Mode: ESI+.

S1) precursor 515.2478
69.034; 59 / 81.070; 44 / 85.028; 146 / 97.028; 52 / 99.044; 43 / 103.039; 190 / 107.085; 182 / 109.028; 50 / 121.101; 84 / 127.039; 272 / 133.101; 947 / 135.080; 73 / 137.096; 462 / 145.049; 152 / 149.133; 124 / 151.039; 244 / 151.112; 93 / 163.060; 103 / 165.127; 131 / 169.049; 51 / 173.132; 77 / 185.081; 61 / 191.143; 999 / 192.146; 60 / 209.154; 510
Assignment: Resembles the [M+H]+ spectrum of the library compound (CC1=C(C=CC(C)OC2OC(CO)C(O)C(O)C2OC2OCC(O)(CO)C2O)C(C)(C)CC(=O)C1, m/z 503.2487); the precursor differs by +C. Likely C25H38O11, observed as [M+H]+. The formula is firmer than the structure. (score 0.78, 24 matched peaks). It comes off at 148 s.
Assigned peaks: 209.154: C13H21O2+; 191.143: C13H19O+; 173.132: C13H17+; 151.112: C10H15O+; 149.133: C11H17+; 145.049: C6H9O4+; 137.096: C9H13O+; 135.080: C9H11O+; 133.101: C10H13+; 121.101: C9H13+; 109.028: C6H5O2+; 107.085: C8H11+; 97.028: C5H5O2+; 85.028: C4H5O2+; 81.070: C6H9+

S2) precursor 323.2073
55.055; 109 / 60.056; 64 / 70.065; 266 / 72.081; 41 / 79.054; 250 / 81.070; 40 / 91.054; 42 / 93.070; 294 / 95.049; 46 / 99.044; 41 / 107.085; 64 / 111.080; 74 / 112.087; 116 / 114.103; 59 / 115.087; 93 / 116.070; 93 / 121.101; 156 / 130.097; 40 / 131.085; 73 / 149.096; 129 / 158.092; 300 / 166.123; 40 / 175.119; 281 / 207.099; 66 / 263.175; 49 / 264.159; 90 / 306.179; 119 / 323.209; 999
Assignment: Likely formula C16H26N4O3 ([M+H]+, ion C16H27N4O3+). Likely class: Carboxylic acids and derivatives. It comes off at 151 s.
Assigned peaks: 323.209: precursor; 264.159: C15H22NO3+; 263.175: C15H23N2O2+; 207.099: C10H13N3O2+•; 175.119: C6H15N4O2+; 166.123: C10H16NO+; 158.092: C6H12N3O2+; 149.096: C10H13O+; 131.085: C10H11+; 130.097: C5H12N3O+; 121.101: C9H13+; 116.070: C5H10NO2+; 115.087: C5H11N2O+; 114.103: C5H12N3+; 112.087: C5H10N3+; 111.080: C7H11O+; 107.085: C8H11+; 99.044: C5H7O2+; 95.049: C6H7O+; 93.070: C7H9+; 91.054: C7H7+; 81.070: C6H9+; 79.054: C6H7+; 72.081: C4H10N+; 70.065: C4H8N+; 55.055: C4H7+

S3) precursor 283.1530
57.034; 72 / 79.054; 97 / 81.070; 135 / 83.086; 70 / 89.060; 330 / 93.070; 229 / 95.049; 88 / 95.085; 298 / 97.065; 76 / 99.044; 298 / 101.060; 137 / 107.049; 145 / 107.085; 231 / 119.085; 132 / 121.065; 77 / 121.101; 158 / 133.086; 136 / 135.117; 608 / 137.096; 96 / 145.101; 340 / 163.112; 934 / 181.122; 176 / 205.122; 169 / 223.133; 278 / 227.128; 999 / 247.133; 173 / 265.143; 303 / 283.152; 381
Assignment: Composition C15H23O5+; not identified further. It comes off at 152 s.
Assigned peaks: 283.152: precursor; 265.143: C15H21O4+; 247.133: C15H19O3+; 227.128: C12H19O4+; 223.133: C13H19O3+; 205.122: C13H17O2+; 181.122: C11H17O2+; 163.112: C11H15O+; 145.101: C11H13+; 137.096: C9H13O+; 135.117: C10H15+; 133.086: C6H13O3+; 121.101: C9H13+; 121.065: C8H9O+; 119.085: C9H11+; 107.085: C8H11+; 107.049: C7H7O+; 101.060: C5H9O2+; 99.044: C5H7O2+; 97.065: C6H9O+; 95.085: C7H11+; 95.049: C6H7O+; 93.070: C7H9+; 89.060: C4H9O2+; 83.086: C6H11+; 81.070: C6H9+; 79.054: C6H7+; 57.034: C3H5O+

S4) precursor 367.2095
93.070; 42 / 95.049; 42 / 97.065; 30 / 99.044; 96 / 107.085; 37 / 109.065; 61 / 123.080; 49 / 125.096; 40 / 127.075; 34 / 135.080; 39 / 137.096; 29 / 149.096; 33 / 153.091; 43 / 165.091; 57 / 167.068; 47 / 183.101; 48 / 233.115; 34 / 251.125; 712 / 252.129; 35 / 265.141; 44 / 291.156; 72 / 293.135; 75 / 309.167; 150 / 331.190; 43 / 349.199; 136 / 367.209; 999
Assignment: Likely formula C18H32O6 ([M+Na]+, ion C18H32NaO6+). This ion alone may not settle the call. It comes off at 152 s.
Assigned peaks: 367.209: precursor; 349.199: C18H30NaO5+; 309.167: C15H26NaO5+; 293.135: C14H22NaO5+; 291.156: C15H24NaO4+; 265.141: C13H22NaO4+; 251.125: C12H20NaO4+; 233.115: C12H18NaO3+; 183.101: C10H15O3+; 167.068: C7H12NaO3+; 165.091: C10H13O2+; 153.091: C9H13O2+; 149.096: C10H13O+; 137.096: C9H13O+; 135.080: C9H11O+; 127.075: C7H11O2+; 125.096: C8H13O+; 123.080: C8H11O+; 109.065: C7H9O+; 107.085: C8H11+; 99.044: C5H7O2+; 97.065: C6H9O+; 95.049: C6H7O+; 93.070: C7H9+

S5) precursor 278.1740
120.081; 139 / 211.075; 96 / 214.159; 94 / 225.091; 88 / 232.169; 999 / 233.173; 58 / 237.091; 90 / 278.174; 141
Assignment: Likely formula C16H23NO3 ([M+H]+, ion C16H24NO3+). Likely class: Carboxylic acids and derivatives. It comes off at 153 s.
Assigned peaks: 278.174: precursor; 232.169: C15H22NO+; 214.159: C15H20N+; 120.081: C8H10N+

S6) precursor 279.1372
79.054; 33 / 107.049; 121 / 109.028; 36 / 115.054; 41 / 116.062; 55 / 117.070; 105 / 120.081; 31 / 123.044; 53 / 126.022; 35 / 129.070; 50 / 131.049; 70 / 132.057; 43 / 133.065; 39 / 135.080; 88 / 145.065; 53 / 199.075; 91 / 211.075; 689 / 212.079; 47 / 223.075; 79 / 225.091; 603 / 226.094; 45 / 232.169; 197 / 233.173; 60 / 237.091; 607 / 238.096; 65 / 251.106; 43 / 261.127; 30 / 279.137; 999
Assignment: Composition C19H19O2+; not identified further. Possibly formed in the source. It comes off at 153 s.
Assigned peaks: 279.137: precursor; 261.127: C19H17O+; 251.106: C17H15O2+; 237.091: C16H13O2+; 225.091: C15H13O2+; 223.075: C15H11O2+; 211.075: C14H11O2+; 199.075: C13H11O2+; 145.065: C10H9O+; 135.080: C9H11O+; 133.065: C9H9O+; 131.049: C9H7O+; 129.070: C10H9+; 123.044: C7H7O2+; 117.070: C9H9+; 115.054: C9H7+; 109.028: C6H5O2+; 107.049: C7H7O+; 79.054: C6H7+

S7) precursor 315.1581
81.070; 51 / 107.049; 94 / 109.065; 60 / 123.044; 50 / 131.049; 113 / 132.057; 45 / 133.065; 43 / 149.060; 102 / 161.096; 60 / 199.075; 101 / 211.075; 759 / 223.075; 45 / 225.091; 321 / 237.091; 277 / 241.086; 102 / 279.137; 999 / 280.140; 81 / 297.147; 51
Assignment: Composition C19H23O4+; not identified further. It comes off at 154 s.
Assigned peaks: 297.147: C19H21O3+; 279.137: C19H19O2+; 241.086: C15H13O3+; 237.091: C16H13O2+; 225.091: C15H13O2+; 211.075: C14H11O2+; 199.075: C13H11O2+; 161.096: C11H13O+; 149.060: C9H9O2+; 133.065: C9H9O+; 131.049: C9H7O+; 123.044: C7H7O2+; 109.065: C7H9O+; 107.049: C7H7O+; 81.070: C6H9+

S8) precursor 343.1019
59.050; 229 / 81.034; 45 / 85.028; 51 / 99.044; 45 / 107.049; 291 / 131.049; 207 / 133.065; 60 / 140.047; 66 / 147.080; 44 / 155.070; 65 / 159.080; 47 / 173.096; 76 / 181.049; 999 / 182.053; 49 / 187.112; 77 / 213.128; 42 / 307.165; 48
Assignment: Likely formula C15H18O9 ([M+H]+, ion C15H19O9+). It comes off at 158 s.
Assigned peaks: 187.112: C13H15O+; 181.049: C9H9O4+; 173.096: C12H13O+; 159.080: C11H11O+; 155.070: C8H11O3+; 147.080: C10H11O+; 133.065: C9H9O+; 131.049: C9H7O+; 107.049: C7H7O+; 99.044: C5H7O2+; 85.028: C4H5O2+; 81.034: C5H5O+; 59.050: C3H7O+

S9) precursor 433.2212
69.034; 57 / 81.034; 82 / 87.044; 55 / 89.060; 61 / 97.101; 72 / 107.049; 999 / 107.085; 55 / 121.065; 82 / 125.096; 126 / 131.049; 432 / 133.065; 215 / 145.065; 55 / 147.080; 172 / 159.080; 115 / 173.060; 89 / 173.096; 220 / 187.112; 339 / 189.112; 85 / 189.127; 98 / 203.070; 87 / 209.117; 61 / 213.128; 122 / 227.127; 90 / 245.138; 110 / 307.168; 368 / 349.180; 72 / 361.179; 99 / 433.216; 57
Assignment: Likely formula C24H32O7 ([M+H]+, ion C24H33O7+). It comes off at 159 s.
Assigned peaks: 361.179: C24H25O3+; 349.180: C23H25O3+; 307.168: C21H23O2+; 245.138: C12H21O5+; 227.127: C12H19O4+; 213.128: C15H17O+; 209.117: C12H17O3+; 203.070: C12H11O3+; 189.127: C13H17O+; 189.112: C9H17O4+; 187.112: C13H15O+; 173.096: C12H13O+; 173.060: C11H9O2+; 159.080: C11H11O+; 147.080: C10H11O+; 145.065: C10H9O+; 133.065: C9H9O+; 131.049: C9H7O+; 125.096: C8H13O+; 121.065: C8H9O+; 107.085: C8H11+; 107.049: C7H7O+; 97.101: C7H13+; 87.044: C4H7O2+; 81.034: C5H5O+; 69.034: C4H5O+

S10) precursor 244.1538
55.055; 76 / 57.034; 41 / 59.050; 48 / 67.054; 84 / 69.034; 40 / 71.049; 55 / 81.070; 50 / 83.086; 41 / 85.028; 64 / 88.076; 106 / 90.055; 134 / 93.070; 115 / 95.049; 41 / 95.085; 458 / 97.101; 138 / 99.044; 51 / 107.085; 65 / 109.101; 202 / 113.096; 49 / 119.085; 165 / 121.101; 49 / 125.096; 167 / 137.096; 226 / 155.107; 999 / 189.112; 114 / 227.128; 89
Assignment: Composition C12H22NO4+; not identified further. It comes off at 159 s.
Assigned peaks: 227.128: C12H19O4+; 189.112: C9H17O4+; 155.107: C9H15O2+; 137.096: C9H13O+; 125.096: C8H13O+; 121.101: C9H13+; 119.085: C9H11+; 113.096: C7H13O+; 109.101: C8H13+; 107.085: C8H11+; 99.044: C5H7O2+; 97.101: C7H13+; 95.085: C7H11+; 95.049: C6H7O+; 93.070: C7H9+; 90.055: C3H8NO2+; 88.076: C4H10NO+; 85.028: C4H5O2+; 83.086: C6H11+; 81.070: C6H9+; 71.049: C4H7O+; 69.034: C4H5O+; 67.054: C5H7+; 59.050: C3H7O+; 57.034: C3H5O+; 55.055: C4H7+

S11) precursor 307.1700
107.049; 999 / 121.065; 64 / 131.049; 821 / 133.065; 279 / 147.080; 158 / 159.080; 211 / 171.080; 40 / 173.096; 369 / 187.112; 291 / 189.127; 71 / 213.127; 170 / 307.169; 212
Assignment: Composition C21H23O2+; not identified further. It comes off at 160 s.
Assigned peaks: 307.169: precursor; 213.127: C15H17O+; 189.127: C13H17O+; 187.112: C13H15O+; 173.096: C12H13O+; 171.080: C12H11O+; 159.080: C11H11O+; 147.080: C10H11O+; 133.065: C9H9O+; 131.049: C9H7O+; 121.065: C8H9O+; 107.049: C7H7O+

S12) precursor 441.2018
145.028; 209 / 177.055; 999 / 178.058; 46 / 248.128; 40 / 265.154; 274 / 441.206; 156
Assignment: C24H28N2O6, [M+H]+: Diferuloyl putrescine or an isomer (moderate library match). COc1cc(C=CC(=O)NCCCCNC(=O)C=Cc2ccc(O)c(OC)c2)ccc1O. Belongs to Benzenoids > Phenols. It comes off at 160 s.
Assigned peaks: 441.206: precursor; 265.154: C14H21N2O3+; 248.128: C14H18NO3+; 177.055: C10H9O3+; 145.028: C9H5O2+

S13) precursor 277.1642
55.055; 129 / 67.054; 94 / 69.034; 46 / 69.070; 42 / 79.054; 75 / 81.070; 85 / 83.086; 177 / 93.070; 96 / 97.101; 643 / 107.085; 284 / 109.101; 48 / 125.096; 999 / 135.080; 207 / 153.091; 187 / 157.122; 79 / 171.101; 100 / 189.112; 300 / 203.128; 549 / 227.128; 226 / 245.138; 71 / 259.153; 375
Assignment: Likely formula C13H24O6 ([M+H]+, ion C13H25O6+). It comes off at 164 s.
Candidates for C13H24O6 [M+H]+, with the chance of each: 9-O-(2,3-dihydroxypropyl) 1-O-methyl nonanedioate, COC(=O)CCCCCCCC(=O)OCC(O)CO (in silico) 0.14; something else 0.86
Assigned peaks: 259.153: C13H23O5+; 245.138: C12H21O5+; 227.128: C12H19O4+; 203.128: C10H19O4+; 189.112: C9H17O4+; 171.101: C9H15O3+; 157.122: C9H17O2+; 135.080: C9H11O+; 125.096: C8H13O+; 109.101: C8H13+; 107.085: C8H11+; 97.101: C7H13+; 93.070: C7H9+; 83.086: C6H11+; 81.070: C6H9+; 79.054: C6H7+; 69.070: C5H9+; 69.034: C4H5O+; 67.054: C5H7+; 55.055: C4H7+

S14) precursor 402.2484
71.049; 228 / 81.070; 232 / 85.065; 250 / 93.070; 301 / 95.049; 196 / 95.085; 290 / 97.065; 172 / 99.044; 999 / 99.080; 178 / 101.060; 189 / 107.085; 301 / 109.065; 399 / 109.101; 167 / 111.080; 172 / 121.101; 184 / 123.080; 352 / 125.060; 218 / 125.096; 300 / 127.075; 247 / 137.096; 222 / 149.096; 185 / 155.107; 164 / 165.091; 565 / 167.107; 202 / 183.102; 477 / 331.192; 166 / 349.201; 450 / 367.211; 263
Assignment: Likely formula C20H32O7 ([M+NH4]+, ion C20H36NO7+). It comes off at 165 s.
Assigned peaks: 367.211: C20H31O6+; 349.201: C20H29O5+; 331.192: C20H27O4+; 183.102: C10H15O3+; 167.107: C10H15O2+; 165.091: C10H13O2+; 155.107: C9H15O2+; 149.096: C10H13O+; 137.096: C9H13O+; 127.075: C7H11O2+; 125.096: C8H13O+; 125.060: C7H9O2+; 123.080: C8H11O+; 121.101: C9H13+; 111.080: C7H11O+; 109.101: C8H13+; 109.065: C7H9O+; 107.085: C8H11+; 101.060: C5H9O2+; 99.080: C6H11O+; 99.044: C5H7O2+; 97.065: C6H9O+; 95.085: C7H11+; 95.049: C6H7O+; 93.070: C7H9+; 85.065: C5H9O+; 81.070: C6H9+; 71.049: C4H7O+

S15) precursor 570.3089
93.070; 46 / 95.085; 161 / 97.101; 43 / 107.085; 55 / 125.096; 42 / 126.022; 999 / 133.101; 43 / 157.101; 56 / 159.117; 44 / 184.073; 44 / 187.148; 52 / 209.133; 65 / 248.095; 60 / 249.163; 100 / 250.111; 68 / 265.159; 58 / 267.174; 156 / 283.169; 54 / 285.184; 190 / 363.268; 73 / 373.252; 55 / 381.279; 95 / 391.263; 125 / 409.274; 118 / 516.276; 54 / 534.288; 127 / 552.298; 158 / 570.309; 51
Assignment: Composition C29H48NO8S+; not identified further. It comes off at 169 s.
Assigned peaks: 570.309: precursor; 552.298: C29H46NO7S+; 534.288: C29H44NO6S+; 516.276: C29H42NO5S+; 409.274: C27H37O3+; 391.263: C27H35O2+; 381.279: C26H37O2+; 373.252: C27H33O+; 363.268: C26H35O+; 285.184: C19H25O2+; 283.169: C19H23O2+; 267.174: C19H23O+; 265.159: C19H21O+; 250.111: C10H20NO4S+; 249.163: C19H21+; 248.095: C10H18NO4S+; 209.133: C16H17+; 187.148: C14H19+; 159.117: C12H15+; 157.101: C12H13+; 133.101: C10H13+; 126.022: C2H8NO3S+; 125.096: C8H13O+; 107.085: C8H11+; 97.101: C7H13+; 95.085: C7H11+; 93.070: C7H9+

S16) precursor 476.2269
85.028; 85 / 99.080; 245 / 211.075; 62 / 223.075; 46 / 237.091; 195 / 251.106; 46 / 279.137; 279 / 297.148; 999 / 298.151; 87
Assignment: Likely formula C25H30O8 ([M+NH4]+, ion C25H34NO8+). It comes off at 169 s.
Candidates for C25H30O8 [M+NH4]+, with the chance of each: O=C1CCCCc2ccc(O)c(c2)-c2cc(ccc2OC2OC(CO)C(O)C(O)C2O)CC1 0.14; O=C1CCCCc2ccc(OC3OC(CO)C(O)C(O)C3O)c(c2)Oc2ccc(cc2)CC1 0.11; something else 0.75
Assigned peaks: 297.148: C19H21O3+; 279.137: C19H19O2+; 251.106: C17H15O2+; 237.091: C16H13O2+; 223.075: C15H11O2+; 211.075: C14H11O2+; 99.080: C6H11O+; 85.028: C4H5O2+

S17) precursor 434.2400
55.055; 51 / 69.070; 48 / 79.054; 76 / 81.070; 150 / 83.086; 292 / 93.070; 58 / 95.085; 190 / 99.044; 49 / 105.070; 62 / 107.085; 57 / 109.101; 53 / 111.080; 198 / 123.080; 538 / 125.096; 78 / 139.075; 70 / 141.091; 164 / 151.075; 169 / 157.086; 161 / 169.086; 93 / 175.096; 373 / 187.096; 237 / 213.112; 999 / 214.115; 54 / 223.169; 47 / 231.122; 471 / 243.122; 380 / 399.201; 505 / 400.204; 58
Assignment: Likely formula C20H32O9 ([M+NH4]+, ion C20H36NO9+). It comes off at 170 s.
Assigned peaks: 399.201: C20H31O8+; 243.122: C12H19O5+; 231.122: C11H19O5+; 223.169: C14H23O2+; 213.112: C11H17O4+; 187.096: C9H15O4+; 175.096: C8H15O4+; 169.086: C9H13O3+; 157.086: C8H13O3+; 151.075: C9H11O2+; 141.091: C8H13O2+; 139.075: C8H11O2+; 125.096: C8H13O+; 123.080: C8H11O+; 111.080: C7H11O+; 109.101: C8H13+; 107.085: C8H11+; 105.070: C8H9+; 99.044: C5H7O2+; 95.085: C7H11+; 93.070: C7H9+; 83.086: C6H11+; 81.070: C6H9+; 79.054: C6H7+; 69.070: C5H9+; 55.055: C4H7+

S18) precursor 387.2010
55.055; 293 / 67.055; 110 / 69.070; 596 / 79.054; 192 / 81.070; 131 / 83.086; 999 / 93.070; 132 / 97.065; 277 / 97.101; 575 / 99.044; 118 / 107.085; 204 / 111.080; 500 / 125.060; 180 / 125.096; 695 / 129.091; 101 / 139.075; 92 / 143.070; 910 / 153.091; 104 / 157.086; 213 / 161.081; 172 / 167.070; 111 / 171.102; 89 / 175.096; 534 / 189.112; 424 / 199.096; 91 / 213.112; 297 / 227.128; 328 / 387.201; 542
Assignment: Composition C19H31O8+; not identified further. It comes off at 170 s.
Assigned peaks: 387.201: precursor; 227.128: C12H19O4+; 213.112: C11H17O4+; 199.096: C10H15O4+; 189.112: C9H17O4+; 175.096: C8H15O4+; 171.102: C9H15O3+; 167.070: C9H11O3+; 161.081: C7H13O4+; 157.086: C8H13O3+; 153.091: C9H13O2+; 143.070: C7H11O3+; 139.075: C8H11O2+; 129.091: C7H13O2+; 125.096: C8H13O+; 125.060: C7H9O2+; 111.080: C7H11O+; 107.085: C8H11+; 99.044: C5H7O2+; 97.101: C7H13+; 97.065: C6H9O+; 93.070: C7H9+; 83.086: C6H11+; 81.070: C6H9+; 79.054: C6H7+; 69.070: C5H9+; 67.055: C5H7+; 55.055: C4H7+

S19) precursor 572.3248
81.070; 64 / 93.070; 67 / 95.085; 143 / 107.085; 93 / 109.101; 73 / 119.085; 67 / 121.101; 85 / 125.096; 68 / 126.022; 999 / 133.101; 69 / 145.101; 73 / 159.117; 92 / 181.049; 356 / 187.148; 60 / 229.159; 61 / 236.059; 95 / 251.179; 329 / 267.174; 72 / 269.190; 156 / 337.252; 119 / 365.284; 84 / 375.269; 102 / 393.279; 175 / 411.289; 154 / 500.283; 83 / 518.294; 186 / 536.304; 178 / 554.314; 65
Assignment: Composition C29H50NO8S+; not identified further. Likely class: Steroids and steroid derivatives. It comes off at 172 s.
Assigned peaks: 554.314: C29H48NO7S+; 536.304: C29H46NO6S+; 518.294: C29H44NO5S+; 500.283: C29H42NO4S+; 411.289: C27H39O3+; 393.279: C27H37O2+; 375.269: C27H35O+; 365.284: C26H37O+; 269.190: C19H25O+; 267.174: C19H23O+; 251.179: C19H23+; 236.059: C8H14NO5S+; 229.159: C16H21O+; 187.148: C14H19+; 181.049: C9H9O4+; 159.117: C12H15+; 145.101: C11H13+; 133.101: C10H13+; 126.022: C2H8NO3S+; 125.096: C8H13O+; 121.101: C9H13+; 119.085: C9H11+; 109.101: C8H13+; 107.085: C8H11+; 95.085: C7H11+; 93.070: C7H9+; 81.070: C6H9+

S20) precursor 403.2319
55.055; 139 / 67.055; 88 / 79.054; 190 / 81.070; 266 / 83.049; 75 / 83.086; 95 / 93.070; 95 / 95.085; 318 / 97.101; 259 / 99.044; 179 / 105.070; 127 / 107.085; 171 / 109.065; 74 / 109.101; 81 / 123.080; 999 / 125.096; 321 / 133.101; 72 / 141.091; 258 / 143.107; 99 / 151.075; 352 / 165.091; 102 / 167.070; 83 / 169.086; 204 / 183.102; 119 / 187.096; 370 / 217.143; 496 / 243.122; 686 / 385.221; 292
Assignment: C20H35O8+ fits the precursor and fragments; [M+H]+ of C20H34O8. Structure not assigned. It comes off at 173 s.
Assigned peaks: 385.221: C20H33O7+; 243.122: C12H19O5+; 217.143: C11H21O4+; 187.096: C9H15O4+; 183.102: C10H15O3+; 169.086: C9H13O3+; 167.070: C9H11O3+; 165.091: C10H13O2+; 151.075: C9H11O2+; 143.107: C8H15O2+; 141.091: C8H13O2+; 133.101: C10H13+; 125.096: C8H13O+; 123.080: C8H11O+; 109.101: C8H13+; 109.065: C7H9O+; 107.085: C8H11+; 105.070: C8H9+; 99.044: C5H7O2+; 97.101: C7H13+; 95.085: C7H11+; 93.070: C7H9+; 83.086: C6H11+; 83.049: C5H7O+; 81.070: C6H9+; 79.054: C6H7+; 67.055: C5H7+; 55.055: C4H7+

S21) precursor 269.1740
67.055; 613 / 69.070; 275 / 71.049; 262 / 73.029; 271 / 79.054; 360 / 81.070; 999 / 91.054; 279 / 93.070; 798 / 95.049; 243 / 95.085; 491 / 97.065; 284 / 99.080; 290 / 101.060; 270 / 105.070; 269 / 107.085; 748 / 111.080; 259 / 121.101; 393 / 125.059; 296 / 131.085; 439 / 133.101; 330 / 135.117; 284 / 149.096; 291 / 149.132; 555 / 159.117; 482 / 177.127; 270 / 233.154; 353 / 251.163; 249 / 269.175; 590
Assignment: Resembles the [M+H-H2O]+ spectrum of FA 18:2;O3 (m/z 311.2217); the precursor differs by -C3H6. Ion formula C15H25O4+. The link is tentative. It comes off at 173 s.
Assigned peaks: 269.175: precursor; 251.163: C15H23O3+; 233.154: C15H21O2+; 177.127: C12H17O+; 159.117: C12H15+; 149.132: C11H17+; 149.096: C10H13O+; 135.117: C10H15+; 133.101: C10H13+; 131.085: C10H11+; 121.101: C9H13+; 111.080: C7H11O+; 107.085: C8H11+; 105.070: C8H9+; 97.065: C6H9O+; 95.085: C7H11+; 95.049: C6H7O+; 93.070: C7H9+; 91.054: C7H7+; 81.070: C6H9+; 79.054: C6H7+; 69.070: C5H9+; 67.055: C5H7+

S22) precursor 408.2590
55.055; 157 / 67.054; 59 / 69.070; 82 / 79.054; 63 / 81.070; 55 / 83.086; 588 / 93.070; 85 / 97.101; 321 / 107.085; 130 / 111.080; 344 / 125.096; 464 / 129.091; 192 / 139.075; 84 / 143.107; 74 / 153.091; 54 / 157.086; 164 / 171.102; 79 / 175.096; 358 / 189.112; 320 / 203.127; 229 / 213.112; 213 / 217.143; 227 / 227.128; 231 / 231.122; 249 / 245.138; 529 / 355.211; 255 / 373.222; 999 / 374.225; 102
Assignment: Likely formula C19H34O8 ([M+NH4]+, ion C19H38NO8+). It comes off at 174 s.
Assigned peaks: 373.222: C19H33O7+; 355.211: C19H31O6+; 245.138: C12H21O5+; 231.122: C11H19O5+; 217.143: C11H21O4+; 213.112: C11H17O4+; 203.127: C10H19O4+; 189.112: C9H17O4+; 175.096: C8H15O4+; 171.102: C9H15O3+; 157.086: C8H13O3+; 153.091: C9H13O2+; 143.107: C8H15O2+; 139.075: C8H11O2+; 129.091: C7H13O2+; 125.096: C8H13O+; 111.080: C7H11O+; 107.085: C8H11+; 97.101: C7H13+; 93.070: C7H9+; 83.086: C6H11+; 81.070: C6H9+; 79.054: C6H7+; 69.070: C5H9+; 67.054: C5H7+; 55.055: C4H7+

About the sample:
Source given for the study: environmental samples
Mass spectrometer: Q Exactive
Study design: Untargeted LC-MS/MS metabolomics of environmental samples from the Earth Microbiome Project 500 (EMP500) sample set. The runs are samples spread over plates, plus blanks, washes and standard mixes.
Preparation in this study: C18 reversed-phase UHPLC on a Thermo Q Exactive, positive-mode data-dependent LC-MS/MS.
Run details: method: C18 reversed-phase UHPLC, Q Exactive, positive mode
Dataset: EMP 500 Metabolomics
